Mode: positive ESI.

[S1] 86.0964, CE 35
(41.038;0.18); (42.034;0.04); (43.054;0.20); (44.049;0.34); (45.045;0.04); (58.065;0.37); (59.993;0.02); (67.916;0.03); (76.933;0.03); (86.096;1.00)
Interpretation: The ion is C5H12N+. May be an in-source fragment. tR 9.8 min.
Peak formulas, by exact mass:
  m/z 41.038 C3H5+ loss of C2H7N
  m/z 42.034 C2H4N+ loss of C3H8
  m/z 43.054 C3H7+ loss of C2H5N
  m/z 44.049 C2H6N+ loss of C3H6
  m/z 58.065 C3H8N+ loss of C2H4
  m/z 86.096 C5H12N+ (precursor)

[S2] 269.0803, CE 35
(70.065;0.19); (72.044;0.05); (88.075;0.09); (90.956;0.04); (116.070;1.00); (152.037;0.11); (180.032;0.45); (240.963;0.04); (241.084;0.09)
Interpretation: C8H17N2O6S+; most likely C8H16N2O6S as [M+H]+. No structure assigned. tR 9.7 min.
Peak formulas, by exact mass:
  m/z 70.065 C4H8N+
  m/z 72.044 C3H6NO+
  m/z 88.075 C4H10NO+
  m/z 116.070 C5H10NO2+
  m/z 152.037 C4H10NO3S+
  m/z 180.032 C5H10NO4S+ loss of C3H7NO2
  m/z 241.084 C7H17N2O5S+ loss of CO
Structure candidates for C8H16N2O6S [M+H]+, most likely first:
  O=CN(CCO)CCN(C=O)CCS(=O)(=O)O 0.46
  none of these 0.54

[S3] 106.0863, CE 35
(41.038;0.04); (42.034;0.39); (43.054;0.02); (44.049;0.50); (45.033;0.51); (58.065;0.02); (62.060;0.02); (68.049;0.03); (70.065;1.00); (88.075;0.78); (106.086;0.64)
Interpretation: Diethanolamine, C4H11NO2, [M+H]+, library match (level 2). SMILES OCCNCCO. Compound class: Organic nitrogen compounds > Organonitrogen compounds. tR 9.8 min.
Peak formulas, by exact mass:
  m/z 41.038 C3H5+ loss of CH7NO2
  m/z 42.034 C2H4N+ loss of C2H8O2
  m/z 43.054 C3H7+ loss of CH5NO2
  m/z 44.049 C2H6N+ loss of C2H6O2
  m/z 45.033 C2H5O+ loss of C2H7NO
  m/z 62.060 C2H8NO+ loss of C2H4O
  m/z 70.065 C4H8N+ loss of 2 H2O
  m/z 88.075 C4H10NO+ loss of H2O
  m/z 106.086 C4H12NO2+ (precursor)

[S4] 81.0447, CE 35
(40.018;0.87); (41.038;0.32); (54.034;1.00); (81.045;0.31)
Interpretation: The ion is C4H5N2+. tR 9.8 min.
Peak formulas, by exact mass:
  m/z 40.018 C2H2N+ loss of C2H3N
  m/z 41.038 C3H5+ loss of CN2
  m/z 54.034 C3H4N+ loss of HCN
  m/z 81.045 C4H5N2+ (precursor)

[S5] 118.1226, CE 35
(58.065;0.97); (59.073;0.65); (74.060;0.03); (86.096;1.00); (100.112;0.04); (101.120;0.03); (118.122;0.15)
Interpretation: The ion is C6H16NO+. tR 9.8 min.
Peak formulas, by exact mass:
  m/z 58.065 C3H8N+ loss of C3H8O
  m/z 86.096 C5H12N+ loss of CH4O
  m/z 118.122 C6H16NO+ (precursor)
Structure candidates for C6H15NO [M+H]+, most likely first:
  N,N-diethylethanamine oxide, CC[N+]([O-])(CC)CC 0.10
  none of these 0.90

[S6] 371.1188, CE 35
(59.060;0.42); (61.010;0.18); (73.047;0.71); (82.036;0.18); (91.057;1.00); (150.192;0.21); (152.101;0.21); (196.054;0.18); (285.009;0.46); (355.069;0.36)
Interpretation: No annotation. tR 9.8 min.

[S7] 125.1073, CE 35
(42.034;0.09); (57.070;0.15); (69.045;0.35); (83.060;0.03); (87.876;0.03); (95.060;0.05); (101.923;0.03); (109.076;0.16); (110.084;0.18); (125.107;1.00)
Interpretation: The ion is C7H13N2+. Class: Azoles. tR 9.7 min.
Peak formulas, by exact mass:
  m/z 42.034 C2H4N+ loss of C5H9N
  m/z 57.070 C4H9+ loss of C3H4N2
  m/z 69.045 C3H5N2+ loss of C4H8
  m/z 83.060 C4H7N2+ loss of C3H6
  m/z 95.060 C5H7N2+ loss of C2H6
  m/z 109.076 C6H9N2+ loss of CH4
  m/z 125.107 C7H13N2+ (precursor)

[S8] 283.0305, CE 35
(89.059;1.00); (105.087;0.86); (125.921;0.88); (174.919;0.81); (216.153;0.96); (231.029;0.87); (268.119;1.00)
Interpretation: Not annotated. tR 9.7 min.

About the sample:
Source: Homo sapiens
Acquired on: Thermo Orbitrap Fusion Lumos Tribrid
Sample: treatment: untreated control; health: leukemia, short-term responder to CD19 CAR T therapy; material: CAR-T cells; method: HILIC positive mode
Data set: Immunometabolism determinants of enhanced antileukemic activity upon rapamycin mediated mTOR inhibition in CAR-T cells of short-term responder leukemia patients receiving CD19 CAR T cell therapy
